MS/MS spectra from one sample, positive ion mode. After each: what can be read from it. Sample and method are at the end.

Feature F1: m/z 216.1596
5–20 %: 93.070 [C7H9+] / 107.085 [C8H11+] / 119.086 [C9H11+ (loss of C2H11NO3)] / 145.101 / 181.088 | 20–50 %: 135.117 [C10H15+ (loss of CH7NO3)] / 163.112 [C11H15O+ (loss of 2 H2O + NH3)] | > 50 %: 121.101 / 181.122 [C11H17O2+ (loss of H2O + NH3)]
Call: C11H22NO3+; most likely C11H18O3 as [M+NH4]+. No structure assigned. Elutes at 319 s.
Ranked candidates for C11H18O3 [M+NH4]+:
5-(6-oxoheptyl)oxolan-2-one, CC(=O)CCCCCC1CCC(=O)O1 (0.30)
undecane-2,5,10-trione, CC(=O)CCCCC(=O)CCC(C)=O (0.12)
CC(=O)CCCCC1OC(=O)CC1C (in silico) (0.04)
not listed (0.54)

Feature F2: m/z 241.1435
20–50 %: 105.070 [C8H9+] / 107.085 [C8H11+] / 119.086 [C9H11+] / 123.080 / 141.091 [C8H13O2+] / 145.101 / 147.117 [C11H15+ (loss of C2H6O4)] / 163.112 [C11H15O+ (loss of C2H6O3)] / 223.133 [C13H19O3+ (loss of H2O)] | > 50 %: 99.044 [C5H7O2+] / 111.080 [C7H11O+] / 147.080 [C10H11O+ (loss of C3H10O3)] / 165.091 / 205.122 [C13H17O2+ (loss of 2 H2O)]
Call: C13H21O4+; most likely C13H20O4 as [M+H]+. No structure assigned. Elutes at 314 s.

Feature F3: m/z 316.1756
≤ 5 %: 137.096 / 147.081 [C10H11O+] / 155.107 [C9H15O2+] / 281.174 | 5–20 %: 119.086 [C9H11+] / 123.080 / 125.060 / 221.117 [C13H17O3+ (loss of C2H9NO3)] / 263.128 [C15H19O4+ (loss of 2 H2O + NH3)] / 281.138 [C15H21O5+ (loss of H2O + NH3)] / 299.150 [C15H23O6+ (loss of NH3)] | 20–50 %: 99.044 [C5H7O2+] / 165.091 | > 50 %: 183.102 [C10H15O3+]
Call: C15H26NO6+; most likely C15H22O6 as [M+NH4]+. No structure assigned. Elutes at 325 s.

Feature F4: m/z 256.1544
≤ 5 %: 119.085 [C9H11+] / 122.104 / 157.101 [C12H13+ (loss of CH9NO4)] | 5–20 %: 99.044 [C5H7O2+] / 133.101 / 161.096 [C11H13O+ (loss of C2H9NO3)] / 177.127 [C12H17O+ (loss of CH5NO3)] / 179.107 [C11H15O2+ (loss of C2H7NO2)] / 256.153 [C13H22NO4+ (precursor)] | 20–50 %: 175.112 [C12H15O+ (loss of CH7NO3)] / 193.122 [C12H17O2+ (loss of CH5NO2)] / 203.107 [C13H15O2+ (loss of 2 H2O + NH3)] | > 50 %: 221.117 [C13H17O3+ (loss of H2O + NH3)] / 239.128 [C13H19O4+ (loss of NH3)]
Call: C13H22NO4+; most likely C13H18O4 as [M+NH4]+. No structure assigned. Elutes at 320 s.
Ranked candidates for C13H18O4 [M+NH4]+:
CC12CCC(O)(CC=CC3CC(=O)OC3C1)O2 (0.06)
CC12CCC(=O)C(CCC(=O)O)C1CCC2=O (0.05)
not listed (0.89)

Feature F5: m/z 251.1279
20–50 %: 99.044 [C5H7O2+] / 123.044 [C7H7O2+] / 151.075 [C9H11O2+] / 169.086 [C9H13O3+ (loss of C5H6O)] / 173.096 [C12H13O+ (loss of C2H6O3)] / 215.143 / 233.153 | > 50 %: 109.065 [C7H9O+] / 123.080 / 141.091 [C8H13O2+] / 175.075 [C11H11O2+ (loss of C3H8O2)] / 191.107 [C12H15O2+ (loss of C2H4O2)] / 233.117 [C14H17O3+ (loss of H2O)] / 251.128 [C14H19O4+ (precursor)]
Call: Composition C14H19O4+; not identified further. Elutes at 303 s.

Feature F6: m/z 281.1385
5–20 %: 95.049 [C6H7O+] / 109.065 [C7H9O+] / 123.080 / 135.080 / 161.096 [C11H13O+] / 163.075 [C10H11O2+] / 165.091 / 203.107 [C13H15O2+ (loss of C2H6O3)] / 217.122 [C14H17O2+ (loss of CH2O2 + H2O)] / 221.117 [C13H17O3+ (loss of C2H4O2)] / 245.117 [C15H17O3+ (loss of 2 H2O)] / 281.138 [C15H21O5+ (precursor)] | 20–50 %: 263.128 [C15H19O4+ (loss of H2O)] | > 50 %: 99.044 [C5H7O2+]
Call: Composition C15H21O5+; not identified further. Elutes at 307 s.

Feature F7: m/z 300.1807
20–50 %: 95.049 [C6H7O+] / 139.075 / 165.091 / 167.107 / 205.122 [C13H17O2+ (loss of C2H9NO3)] / 219.138 [C14H19O2+ (loss of CH7NO3)] / 223.133 [C13H19O3+ (loss of C2H7NO2)] / 225.112 [C12H17O4+ (loss of C3H9NO)] / 283.154 [C15H23O5+ (loss of NH3)] | > 50 %: 99.044 [C5H7O2+] / 183.102 [C10H15O3+] / 207.102 [C12H15O3+ (loss of C3H11NO2)] / 247.133 [C15H19O3+ (loss of 2 H2O + NH3)] / 265.143 [C15H21O4+ (loss of H2O + NH3)]
Call: C15H26NO5+; most likely C15H22O5 as [M+NH4]+. No structure assigned. Elutes at 309 s.

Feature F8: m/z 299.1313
5–20 %: 85.065 [C5H9O+] / 95.049 [C6H7O+] / 109.065 [C7H9O+] | 20–50 %: 99.044 [C5H7O2+] / 107.085 [C8H11+] / 131.086 [C10H11+] / 149.096 / 165.073 [C10H13S+] | > 50 %: 93.070 [C7H9+] / 125.042 [C7H9S+] / 133.101 / 151.112 [C10H15O+] / 183.084 [C10H15OS+] / 299.131 [C15H23O4S+ (precursor)]
Call: Composition C15H23O4S+; not identified further. Elutes at 301 s.

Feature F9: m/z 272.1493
5–20 %: 101.060 [C5H9O2+] / 125.060 / 129.055 [C6H9O3+] / 173.096 [C12H13O+ (loss of CH9NO4)] / 177.091 [C11H13O2+ (loss of C2H9NO3)] / 191.107 [C12H15O2+ (loss of CH7NO3)] / 219.137 / 237.146 / 272.149 [C13H22NO5+ (precursor)] | 20–50 %: 195.102 [C11H15O3+ (loss of C2H7NO2)] / 209.117 [C12H17O3+ (loss of CH5NO2)] / 219.102 [C13H15O3+ (loss of 2 H2O + NH3)] | > 50 %: 237.112 [C13H17O4+ (loss of H2O + NH3)] / 255.123 [C13H19O5+ (loss of NH3)]
Call: C13H22NO5+; most likely C13H18O5 as [M+NH4]+. No structure assigned. Elutes at 322 s.

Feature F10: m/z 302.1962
5–20 %: 109.065 [C7H9O+] / 209.117 [C12H17O3+ (loss of C3H11NO2)] | 20–50 %: 123.080 / 169.086 [C9H13O3+] / 183.101 [C10H15O3+] / 189.127 [C13H17O+] / 191.107 [C12H15O2+] / 207.138 [C13H19O2+ (loss of C2H9NO3)] / 231.138 [C15H19O2+ (loss of H9NO3)] / 267.123 | > 50 %: 99.044 [C5H7O2+] / 141.091 [C8H13O2+] / 249.148 [C15H21O3+ (loss of 2 H2O + NH3)] / 267.159 [C15H23O4+ (loss of H2O + NH3)]
Call: C15H28NO5+; most likely C15H24O5 as [M+NH4]+. No structure assigned. Elutes at 302 s.

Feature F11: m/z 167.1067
5–20 %: 79.054 [C6H7+ (loss of C4H8O2)] / 81.070 [C6H9+ (loss of C4H6O2)] / 105.070 [C8H9+ (loss of C2H6O2)] / 123.080 / 149.060 | 20–50 %: 85.065 [C5H9O+ (loss of C5H6O)] / 93.070 [C7H9+ (loss of C3H6O2)] / 121.101 / 125.096 / 131.086 [C10H11+ (loss of 2 H2O)] | > 50 %: 107.086 [C8H11+ (loss of C2H4O2)] / 109.065 [C7H9O+ (loss of C3H6O)] / 149.096 / 167.107
Call: Composition C10H15O2+; not identified further. Possibly an in-source product of F7. Elutes at 306 s.

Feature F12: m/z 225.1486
5–20 %: 111.080 [C7H11O+] / 119.086 [C9H11+] / 137.096 / 143.107 [C8H15O2+ (loss of C5H6O)] / 165.091 / 189.127 [C13H17O+ (loss of 2 H2O)] / 225.148 [C13H21O3+ (precursor)] | 20–50 %: 99.044 [C5H7O2+] / 149.096 / 167.107 / 179.107 [C11H15O2+ (loss of C2H6O)] / 207.102 | > 50 %: 97.065 [C6H9O+] / 207.138 [C13H19O2+ (loss of H2O)]
Call: C13H21O3+; most likely C13H20O3 as [M+H]+. No structure assigned. Elutes at 314 s.

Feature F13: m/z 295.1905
20–50 %: 93.070 [C7H9+] / 95.086 [C7H11+] / 107.086 [C8H11+] / 119.086 [C9H11+] / 123.080 / 135.080 / 159.117 [C12H15+] / 201.127 [C14H17O+ (loss of C3H10O3)] / 259.169 [C17H23O2+ (loss of 2 H2O)] / 277.180 [C17H25O3+ (loss of H2O)] | > 50 %: 99.044 [C5H7O2+] / 109.065 [C7H9O+] / 125.096 / 167.107
Call: Composition C17H27O4+; not identified further. Elutes at 326 s.

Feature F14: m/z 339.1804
20–50 %: 149.096 / 285.149 [C18H21O3+ (loss of 3 H2O)] | > 50 %: 93.070 [C7H9+] / 95.049 [C6H7O+] / 99.044 [C5H7O2+] / 107.086 [C8H11+] / 109.065 [C7H9O+] / 111.080 [C7H11O+] / 123.080 / 139.075 / 165.091 / 167.107 / 303.160 [C18H23O4+ (loss of 2 H2O)] / 321.170 [C18H25O5+ (loss of H2O)]
Call: Composition C18H27O6+; not identified further. Elutes at 310 s.

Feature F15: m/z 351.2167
20–50 %: 99.080 [C6H11O+] / 109.065 [C7H9O+] / 123.080 / 135.080 / 159.117 [C12H15+] / 191.107 [C12H15O2+] / 257.154 [C17H21O2+ (loss of C3H10O3)] | > 50 %: 99.044 [C5H7O2+] / 137.096 / 145.101 / 205.122 [C13H17O2+] / 297.184 [C20H25O2+ (loss of 3 H2O)] / 315.195 [C20H27O3+ (loss of 2 H2O)] / 333.206 [C20H29O4+ (loss of H2O)]
Call: Composition C20H31O5+; not identified further. Elutes at 324 s.

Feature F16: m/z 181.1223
≤ 5 %: 79.054 / 105.070 / 123.080 / 135.080 | 5–20 %: 93.070 [C7H9+ (loss of C4H8O2)] / 99.044 [C5H7O2+ (loss of C6H10)] / 107.085 [C8H11+ (loss of C3H6O2)] / 119.086 [C9H11+ (loss of C2H6O2)] / 135.117 [C10H15+ (loss of CH2O2)] / 145.101 / 181.122 [C11H17O2+ (precursor)] | 20–50 %: 163.112 [C11H15O+ (loss of H2O)] | > 50 %: 121.101
Call: Composition C11H17O2+; not identified further. May be an in-source fragment. Elutes at 318 s.

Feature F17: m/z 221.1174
20–50 %: 105.070 [C8H9+] / 119.086 [C9H11+] / 121.065 / 131.086 [C10H11+ (loss of C3H6O3)] / 133.101 / 145.101 / 151.112 [C10H15O+ (loss of C3H2O2)] / 157.101 [C12H13+ (loss of CH2O2 + H2O)] | > 50 %: 149.096 / 161.096 [C11H13O+ (loss of C2H4O2)] / 163.112 [C11H15O+ (loss of C2H2O2)] / 175.112 [C12H15O+ (loss of CH2O2)] / 203.107 [C13H15O2+ (loss of H2O)] / 221.117 [C13H17O3+ (precursor)]
Call: Composition C13H17O3+; not identified further. Elutes at 323 s.

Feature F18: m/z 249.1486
≤ 5 %: 81.070 / 95.049 / 123.080 / 173.096 / 249.149 [C15H21O3+ (precursor)] | 5–20 %: 99.044 [C5H7O2+] / 131.086 [C10H11+] / 171.117 [C13H15+ (loss of C2H6O3)] / 213.127 [C15H17O+ (loss of 2 H2O)] | 20–50 %: 107.086 [C8H11+] / 109.065 [C7H9O+] / 189.127 [C13H17O+ (loss of C2H4O2)] / 231.138 [C15H19O2+ (loss of H2O)] | > 50 %: 149.096
Call: Composition C15H21O3+; not identified further. Elutes at 305 s.

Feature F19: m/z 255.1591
5–20 %: 81.070 [C6H9+] / 93.070 [C7H9+] / 95.049 [C6H7O+] / 95.086 [C7H11+] / 97.065 [C6H9O+] / 109.065 [C7H9O+] / 125.060 / 191.107 [C12H15O2+ (loss of C2H8O2)] / 209.117 [C12H17O3+ (loss of C2H6O)] / 219.138 [C14H19O2+ (loss of 2 H2O)] / 237.112 | > 50 %: 99.044 [C5H7O2+] / 121.101 / 139.112 [C9H15O+]
Call: Composition C14H23O4+; not identified further. Elutes at 324 s.

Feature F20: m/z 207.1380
5–20 %: 165.091 | 20–50 %: 105.070 [C8H9+] / 119.086 [C9H11+ (loss of C4H8O2)] / 121.065 / 123.080 / 133.101 / 147.081 [C10H11O+ (loss of C3H8O)] / 147.117 [C11H15+ (loss of C2H4O2)] / 149.096 / 179.107 [C11H15O2+ (loss of C2H4)] / 189.091 / 189.127 [C13H17O+ (loss of H2O)] | > 50 %: 161.096 [C11H13O+ (loss of C2H6O)] / 207.138 [C13H19O2+ (precursor)]
Call: Composition C13H19O2+; not identified further. Elutes at 315 s.

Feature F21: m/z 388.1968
5–20 %: 109.065 [C7H9O+] / 139.075 / 167.107 | 20–50 %: 99.044 [C5H7O2+] / 125.060 / 153.091 / 165.091 / 317.175 / 335.148 [C18H23O6+ (loss of 2 H2O + NH3)] / 353.158 | > 50 %: 183.102 [C10H15O3+] / 209.117 [C12H17O3+] / 335.186 / 353.196
Call: C18H30NO8+; most likely C18H26O8 as [M+NH4]+. No structure assigned. Elutes at 312 s.

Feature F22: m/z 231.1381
5–20 %: 81.070 [C6H9+] / 93.070 [C7H9+] / 95.049 [C6H7O+] / 105.070 [C8H9+] / 123.080 / 171.117 [C13H15+ (loss of C2H4O2)] / 173.096 [C12H13O+ (loss of C3H6O)] | 20–50 %: 107.086 [C8H11+] / 109.065 [C7H9O+] / 131.086 [C10H11+] / 189.127 [C13H17O+ (loss of C2H2O)] / 213.128 [C15H17O+ (loss of H2O)] / 231.138 [C15H19O2+ (precursor)] | > 50 %: 149.096
Call: Composition C15H19O2+; not identified further. Possibly an in-source product of F18. Elutes at 302 s.

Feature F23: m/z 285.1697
5–20 %: 93.070 [C7H9+] / 109.065 [C7H9O+] / 133.101 / 149.096 / 213.127 [C15H17O+ (loss of H8O4)] | 20–50 %: 107.085 [C8H11+] / 171.117 [C13H15+] / 189.127 [C13H17O+ (loss of C2H8O4)] / 191.107 [C12H15O2+ (loss of C3H10O3)] / 267.159 [C15H23O4+ (loss of H2O)] | > 50 %: 99.044 [C5H7O2+] / 135.080 / 231.138 [C15H19O2+ (loss of 3 H2O)] / 249.149 [C15H21O3+ (loss of 2 H2O)]
Call: Composition C15H25O5+; not identified further. Elutes at 320 s.

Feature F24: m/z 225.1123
5–20 %: 95.085 [C7H11+] / 109.065 [C7H9O+] / 125.060 / 137.096 / 179.107 [C11H15O2+ (loss of CH2O2)] | 20–50 %: 99.044 [C5H7O2+] / 119.085 [C9H11+] / 123.080 / 147.080 [C10H11O+ (loss of C2H6O3)] / 167.070 [C9H11O3+ (loss of C3H6O)] / 207.102 [C12H15O3+ (loss of H2O)] / 207.138 | > 50 %: 97.065 [C6H9O+] / 165.091
Call: Composition C12H17O4+; not identified further. Elutes at 298 s.

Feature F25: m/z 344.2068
20–50 %: 95.049 [C6H7O+] / 109.065 [C7H9O+] / 125.060 / 151.075 [C9H11O2+] / 153.091 / 165.091 / 167.107 / 181.086 [C10H13O3+] / 183.102 [C10H15O3+] / 273.149 [C17H21O3+ (loss of H9NO3)] / 309.134 | > 50 %: 99.044 [C5H7O2+] / 291.160 [C17H23O4+ (loss of 2 H2O + NH3)] / 309.170 [C17H25O5+ (loss of H2O + NH3)]
Call: C17H30NO6+; most likely C17H26O6 as [M+NH4]+. No structure assigned. Elutes at 319 s.

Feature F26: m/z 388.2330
20–50 %: 99.044 [C5H7O2+] / 123.080 / 125.060 / 139.075 / 153.091 / 165.091 / 195.102 [C11H15O3+] / 317.175 [C19H25O4+ (loss of H9NO3)] / 335.148 / 335.185 [C19H27O5+ (loss of 2 H2O + NH3)] / 353.158 / 353.196 [C19H29O6+ (loss of H2O + NH3)] | > 50 %: 183.102 [C10H15O3+] / 209.117 [C12H17O3+]
Call: C19H34NO7+; most likely C19H30O7 as [M+NH4]+. No structure assigned. Elutes at 304 s.

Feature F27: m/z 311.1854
5–20 %: 85.065 [C5H9O+] / 95.049 [C6H7O+] / 107.086 [C8H11+] / 123.080 / 165.091 / 177.127 [C12H17O+] | 20–50 %: 93.070 [C7H9+] / 95.086 [C7H11+] / 109.065 [C7H9O+] / 135.117 [C10H15+] / 137.096 / 159.117 [C12H15+] | > 50 %: 99.044 [C5H7O2+] / 119.086 [C9H11+]
Call: Composition C17H27O5+; not identified further. Elutes at 317 s.

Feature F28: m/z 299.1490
5–20 %: 81.070 [C6H9+] / 93.070 [C7H9+] / 95.086 [C7H11+] / 109.065 [C7H9O+] / 125.060 / 127.075 / 137.096 / 147.080 [C10H11O+] / 155.107 [C9H15O2+] | 20–50 %: 119.086 [C9H11+] / 123.080 / 165.091 | > 50 %: 99.044 [C5H7O2+] / 183.102 [C10H15O3+]
Call: C15H23O6+; most likely C15H22O6 as [M+H]+. No structure assigned. Elutes at 319 s.

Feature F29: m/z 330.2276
20–50 %: 95.049 [C6H7O+] / 125.096 / 179.107 [C11H15O2+] / 183.102 [C10H15O3+] / 209.117 / 249.149 [C15H21O3+ (loss of C2H11NO2)] / 277.143 / 277.179 [C17H25O3+ (loss of 2 H2O + NH3)] / 295.190 [C17H27O4+ (loss of H2O + NH3)] | > 50 %: 99.044 [C5H7O2+] / 109.065 [C7H9O+] / 167.107 / 267.159 [C15H23O4+ (loss of C2H9NO)] / 295.154
Call: C17H32NO5+; most likely C17H28O5 as [M+NH4]+. No structure assigned. Elutes at 319 s.

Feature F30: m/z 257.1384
5–20 %: 83.049 [C5H7O+] / 83.086 [C6H11+] / 99.044 [C5H7O2+] / 127.075 / 129.091 [C7H13O2+] / 221.118 [C13H17O3+ (loss of 2 H2O)] | 20–50 %: 97.065 [C6H9O+] / 101.060 [C5H9O2+] / 111.080 [C7H11O+] / 115.075 [C6H11O2+] / 129.055 [C6H9O3+] / 175.097 [C8H15O4+ (loss of C5H6O)] | > 50 %: 139.075 / 157.086 [C8H13O3+]
Call: Composition C13H21O5+; not identified further. Elutes at 308 s.

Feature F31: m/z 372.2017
5–20 %: 109.065 [C7H9O+] / 125.060 / 139.075 / 167.107 / 273.149 [C17H21O3+ (loss of CH9NO4)] / 355.176 [C18H27O7+ (loss of NH3)] | 20–50 %: 95.049 [C6H7O+] / 99.044 [C5H7O2+] / 165.091 / 183.102 [C10H15O3+] / 283.133 [C18H19O3+ (loss of H11NO4)] | > 50 %: 301.144 [C18H21O4+ (loss of H9NO3)] / 319.154 [C18H23O5+ (loss of 2 H2O + NH3)] / 337.165 [C18H25O6+ (loss of H2O + NH3)]
Call: C18H30NO7+; most likely C18H26O7 as [M+NH4]+. No structure assigned. Elutes at 308 s.

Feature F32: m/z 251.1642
20–50 %: 141.091 [C8H13O2+] / 151.112 [C10H15O+] / 173.096 [C12H13O+ (loss of C3H10O2)] / 191.107 [C12H15O2+ (loss of C3H8O)] / 251.164 [C15H23O3+ (precursor)] | > 50 %: 99.044 [C5H7O2+] / 109.065 [C7H9O+] / 123.080 / 175.075 / 175.112 [C12H15O+ (loss of C3H8O2)] / 191.143 [C13H19O+ (loss of C2H4O2)] / 215.143 [C15H19O+ (loss of 2 H2O)] / 233.117 / 233.154 [C15H21O2+ (loss of H2O)]
Call: Composition C15H23O3+; not identified further. Elutes at 297 s.

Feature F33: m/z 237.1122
20–50 %: 95.049 [C6H7O+] / 99.044 [C5H7O2+] / 109.065 [C7H9O+] / 121.065 / 131.086 [C10H11+] / 145.101 / 149.096 / 159.080 [C11H11O+ (loss of C2H6O3)] / 173.096 [C12H13O+ (loss of CH2O2 + H2O)] / 219.137 | > 50 %: 177.091 [C11H13O2+ (loss of C2H4O2)] / 191.107 [C12H15O2+ (loss of CH2O2)] / 219.102 [C13H15O3+ (loss of H2O)] / 237.112 [C13H17O4+ (precursor)]
Call: Composition C13H17O4+; not identified further. Elutes at 305 s.

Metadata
Source given for the study: environmental samples
Mass spectrometer: Q Exactive
Preparation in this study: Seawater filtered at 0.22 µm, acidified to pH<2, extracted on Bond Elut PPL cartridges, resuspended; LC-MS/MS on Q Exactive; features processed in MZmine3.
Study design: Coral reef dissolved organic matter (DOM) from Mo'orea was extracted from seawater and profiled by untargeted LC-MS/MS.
Setting: coral reef, Mo'orea
Material: seawater DOM (PPL extract)
Method: Q Exactive LC-MS/MS, PPL extract
Project: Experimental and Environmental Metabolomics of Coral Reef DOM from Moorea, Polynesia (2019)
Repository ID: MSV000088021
